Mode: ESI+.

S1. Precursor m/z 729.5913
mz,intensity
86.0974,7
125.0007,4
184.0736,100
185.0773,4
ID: Level 3: SM 36:2;O2 | C41H81N2O6P | [M+H]+. Observed at 2027 s. Energy setting: 30.
Fragment ions: 86.0974 C5H12N+; 184.0736 C5H15NO4P+

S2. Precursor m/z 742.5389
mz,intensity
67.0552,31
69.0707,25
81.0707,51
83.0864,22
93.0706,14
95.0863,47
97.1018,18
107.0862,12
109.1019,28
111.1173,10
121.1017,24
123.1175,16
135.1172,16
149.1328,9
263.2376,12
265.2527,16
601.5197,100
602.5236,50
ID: Level 3: PE 36:3 | C41H76NO8P | [M+H]+. Observed at 2042 s. Energy setting: 30.
Fragment ions: 67.0552 C5H7+; 69.0707 C5H9+; 81.0707 C6H9+; 83.0864 C6H11+; 93.0706 C7H9+; 95.0863 C7H11+; 97.1018 C7H13+; 107.0862 C8H11+; 109.1019 C8H13+; 111.1173 C8H15+; 121.1017 C9H13+; 123.1175 C9H15+; 135.1172 C10H15+; 149.1328 C11H17+; 263.2376 C18H31O+; 265.2527 C18H33O+; 601.5197 C39H69O4+

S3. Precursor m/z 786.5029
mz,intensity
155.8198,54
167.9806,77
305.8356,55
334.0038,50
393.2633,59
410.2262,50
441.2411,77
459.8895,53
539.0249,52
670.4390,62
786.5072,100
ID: Unknown. Observed at 2046 s. Energy setting: 30.

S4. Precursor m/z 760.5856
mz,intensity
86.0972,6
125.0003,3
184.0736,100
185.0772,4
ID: phosphatidylcholine; PC 34:1; C42H82NO8P; [M+H]+. Sum composition; the individual chains are not resolved. Observed at 2077 s. Energy setting: 30.
Fragment ions: 86.0972 C5H12N+; 184.0736 C5H15NO4P+

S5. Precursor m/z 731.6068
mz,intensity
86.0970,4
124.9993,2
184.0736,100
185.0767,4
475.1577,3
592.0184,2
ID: sphingomyelin; SM 36:1;O2; C41H83N2O6P; [M+H]+. Observed at 2077 s. Energy setting: 30.
Fragment ions: 86.0970 C5H12N+; 184.0736 C5H15NO4P+

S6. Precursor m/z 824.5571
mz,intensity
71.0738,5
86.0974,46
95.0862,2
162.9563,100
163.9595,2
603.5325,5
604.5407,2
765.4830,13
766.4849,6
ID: Lipid PC 36:2 (C44H84NO8P, [M+K]+); chains and positions are not fixed. This ion alone may not settle the call. (p = 0.90). Observed at 2103 s. Energy setting: 30.
Fragment ions: 86.0974 C5H12N+; 162.9563 C2H5KO4P+

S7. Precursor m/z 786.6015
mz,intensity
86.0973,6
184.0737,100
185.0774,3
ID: Fragments are those of a phosphatidylcholine. Mass fits PC 36:2, C44H84NO8P, as [M+H]+. Observed at 2111 s. Energy setting: 30.
Fragment ions: 86.0973 C5H12N+; 184.0737 C5H15NO4P+

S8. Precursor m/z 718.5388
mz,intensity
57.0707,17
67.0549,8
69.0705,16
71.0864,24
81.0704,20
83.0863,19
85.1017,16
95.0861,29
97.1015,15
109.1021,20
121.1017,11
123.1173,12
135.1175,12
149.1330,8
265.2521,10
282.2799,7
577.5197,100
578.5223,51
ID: PE 34:1, C39H76NO8P, [M+H]+; phosphatidylethanolamine by its class-specific fragments. Only the total of carbons and double bonds is known. Observed at 2111 s. Energy setting: 30.
Fragment ions: 57.0707 C4H9+; 67.0549 C5H7+; 69.0705 C5H9+; 71.0864 C5H11+; 81.0704 C6H9+; 83.0863 C6H11+; 85.1017 C6H13+; 95.0861 C7H11+; 97.1015 C7H13+; 109.1021 C8H13+; 121.1017 C9H13+; 123.1173 C9H15+; 135.1175 C10H15+; 149.1330 C11H17+; 282.2799 C18H36NO+; 577.5197 C37H69O4+

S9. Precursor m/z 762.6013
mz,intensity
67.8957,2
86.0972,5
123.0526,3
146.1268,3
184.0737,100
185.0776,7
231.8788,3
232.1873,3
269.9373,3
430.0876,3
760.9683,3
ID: phosphatidylcholine; PC 34:0; C42H84NO8P; [M+H]+. Sum composition; the individual chains are not resolved. Observed at 2193 s. Energy setting: 30.
Fragment ions: 86.0972 C5H12N+; 184.0737 C5H15NO4P+

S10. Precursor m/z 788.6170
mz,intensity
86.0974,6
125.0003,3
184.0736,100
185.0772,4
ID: phosphatidylcholine; PC 36:1; C44H86NO8P; [M+H]+. Sum composition; the individual chains are not resolved. Observed at 2204 s. Energy setting: 30.
Fragment ions: 86.0974 C5H12N+; 184.0736 C5H15NO4P+

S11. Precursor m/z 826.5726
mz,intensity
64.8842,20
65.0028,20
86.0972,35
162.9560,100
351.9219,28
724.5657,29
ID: Lipid PC 36:1 (C44H86NO8P, [M+K]+); chains and positions are not fixed. This ion alone may not settle the call. (p = 0.90). Observed at 2204 s. Energy setting: 30.
Fragment ions: 65.0028 C4HO+; 86.0972 C5H12N+; 162.9560 C2H5KO4P+

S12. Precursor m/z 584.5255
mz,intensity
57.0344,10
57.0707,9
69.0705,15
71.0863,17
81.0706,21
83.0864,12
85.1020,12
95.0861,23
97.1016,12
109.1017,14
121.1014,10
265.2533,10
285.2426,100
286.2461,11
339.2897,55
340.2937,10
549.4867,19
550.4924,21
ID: DG 14:0_18:1, C35H66O5, [M+NH4]+; diacylglycerol by its class-specific fragments. Double-bond positions are not determined. Observed at 2208 s. Energy setting: 30.
Fragment ions: 57.0344 C3H5O+; 57.0707 C4H9+; 69.0705 C5H9+; 71.0863 C5H11+; 81.0706 C6H9+; 83.0864 C6H11+; 85.1020 C6H13+; 95.0861 C7H11+; 97.1016 C7H13+; 109.1017 C8H13+; 121.1014 C9H13+; 265.2533 C18H33O+; 285.2426 C17H33O3+; 339.2897 C21H39O3+

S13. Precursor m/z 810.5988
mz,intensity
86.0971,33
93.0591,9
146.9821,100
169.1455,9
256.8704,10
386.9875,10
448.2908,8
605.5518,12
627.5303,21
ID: Lipid PC 36:1 (C44H86NO8P, [M+Na]+); chains and positions are not fixed. This ion alone may not settle the call. (p = 0.90). Observed at 2208 s. Energy setting: 30.
Fragment ions: 86.0971 C5H12N+; 146.9821 C2H5NaO4P+; 605.5518 C39H73O4+

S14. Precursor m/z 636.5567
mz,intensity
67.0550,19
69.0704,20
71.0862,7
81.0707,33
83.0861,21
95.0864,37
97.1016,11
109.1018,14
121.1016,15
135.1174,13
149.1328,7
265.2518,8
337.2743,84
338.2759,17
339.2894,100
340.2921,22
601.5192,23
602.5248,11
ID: Fragments are those of a diacylglycerol. Mass fits DG 18:1_18:2, C39H70O5, as [M+NH4]+. Observed at 2257 s. Energy setting: 30.
Fragment ions: 67.0550 C5H7+; 69.0704 C5H9+; 71.0862 C5H11+; 81.0707 C6H9+; 83.0861 C6H11+; 95.0864 C7H11+; 97.1016 C7H13+; 109.1018 C8H13+; 121.1016 C9H13+; 135.1174 C10H15+; 149.1328 C11H17+; 337.2743 C21H37O3+; 339.2894 C21H39O3+; 601.5192 C39H69O4+

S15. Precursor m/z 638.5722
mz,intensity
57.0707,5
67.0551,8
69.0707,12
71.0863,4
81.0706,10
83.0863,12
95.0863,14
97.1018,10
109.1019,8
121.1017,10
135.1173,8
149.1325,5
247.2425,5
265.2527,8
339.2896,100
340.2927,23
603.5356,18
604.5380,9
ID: DG 18:1_18:1, C39H72O5, [M+NH4]+; diacylglycerol by its class-specific fragments. Observed at 2338 s. Energy setting: 30.
Fragment ions: 57.0707 C4H9+; 67.0551 C5H7+; 69.0707 C5H9+; 71.0863 C5H11+; 81.0706 C6H9+; 83.0863 C6H11+; 95.0863 C7H11+; 97.1018 C7H13+; 109.1019 C8H13+; 121.1017 C9H13+; 135.1173 C10H15+; 149.1325 C11H17+; 247.2425 C18H31+; 265.2527 C18H33O+; 339.2896 C21H39O3+; 603.5356 C39H71O4+

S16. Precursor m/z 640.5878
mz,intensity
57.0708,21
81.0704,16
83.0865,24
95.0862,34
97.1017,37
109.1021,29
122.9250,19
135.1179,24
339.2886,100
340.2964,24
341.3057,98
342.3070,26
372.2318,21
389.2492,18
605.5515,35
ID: Lipid: DG 18:0_18:1 (C39H74O5, [M+NH4]+). Chain lengths come from the fragments; sn-positions and double-bond positions are open. Observed at 2423 s. Energy setting: 30.
Fragment ions: 57.0708 C4H9+; 81.0704 C6H9+; 83.0865 C6H11+; 95.0862 C7H11+; 97.1017 C7H13+; 109.1021 C8H13+; 135.1179 C10H15+; 341.3057 C21H41O3+; 605.5515 C39H73O4+

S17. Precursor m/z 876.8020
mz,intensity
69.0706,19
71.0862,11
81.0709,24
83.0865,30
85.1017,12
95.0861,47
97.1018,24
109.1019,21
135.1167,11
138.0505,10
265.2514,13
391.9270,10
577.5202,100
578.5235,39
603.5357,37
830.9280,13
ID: Level 3: TG 52:2 | C55H102O6 | [M+NH4]+. Observed at 2869 s. Energy setting: 30.
Fragment ions: 69.0706 C5H9+; 71.0862 C5H11+; 81.0709 C6H9+; 83.0865 C6H11+; 85.1017 C6H13+; 95.0861 C7H11+; 97.1018 C7H13+; 109.1019 C8H13+; 135.1167 C10H15+; 577.5202 C37H69O4+; 603.5357 C39H71O4+

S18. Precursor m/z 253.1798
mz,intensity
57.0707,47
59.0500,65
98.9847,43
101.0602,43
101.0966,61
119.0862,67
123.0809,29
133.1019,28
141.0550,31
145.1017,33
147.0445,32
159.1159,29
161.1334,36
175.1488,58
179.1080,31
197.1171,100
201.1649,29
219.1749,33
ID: Likely formula C15H24O3 ([M+H]+, ion C15H25O3+). (p = 0.92). Observed at 3106 s. Energy setting: 30.
Fragment ions: 57.0707 C4H9+; 59.0500 C3H7O+; 101.0602 C5H9O2+; 101.0966 C6H13O+; 119.0862 C9H11+; 123.0809 C8H11O+; 133.1019 C10H13+; 141.0550 C7H9O3+; 161.1334 C12H17+; 175.1488 C13H19+; 179.1080 C11H15O2+; 197.1171 C11H17O3+

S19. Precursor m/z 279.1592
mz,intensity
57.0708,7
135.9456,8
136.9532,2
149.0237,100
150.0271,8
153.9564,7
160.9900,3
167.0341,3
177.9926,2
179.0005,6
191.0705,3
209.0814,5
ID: Likely formula C16H22O4 ([M+H]+, ion C16H23O4+). Class: Benzene and substituted derivatives. (p = 1.00). Observed at 3325 s. Energy setting: 30.
Structure candidates for C16H22O4 [M+H]+, most likely first: Dibutyl phthalate, CCCCOC(=O)c1ccccc1C(=O)OCCCC, p=30%; Diisobutyl phthalate, CC(C)COC(=O)c1ccccc1C(=O)OCC(C)C, p=9%; not listed, p=61%
Fragment ions: 57.0708 C4H9+; 149.0237 C8H5O3+; 209.0814 C11H13O4+

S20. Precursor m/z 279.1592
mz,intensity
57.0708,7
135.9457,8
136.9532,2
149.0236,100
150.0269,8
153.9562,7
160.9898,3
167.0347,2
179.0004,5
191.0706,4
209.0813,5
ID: Likely formula C16H22O4 ([M+H]+, ion C16H23O4+). (p = 1.00). Observed at 3410 s. Energy setting: 30.
Structure candidates for C16H22O4 [M+H]+, most likely first: Dibutyl phthalate, CCCCOC(=O)c1ccccc1C(=O)OCCCC, p=30%; Diisobutyl phthalate, CC(C)COC(=O)c1ccccc1C(=O)OCC(C)C, p=9%; not listed, p=61%
Fragment ions: 57.0708 C4H9+; 149.0236 C8H5O3+; 191.0706 C11H11O3+; 209.0813 C11H13O4+

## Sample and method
Species named by the depositors: Reticulitermes speratus
MS platform: Q Exactive
Sample metadata: tissue: Queen food; isolate: QF_MT548; organism: Reticulitermes speratus
Repository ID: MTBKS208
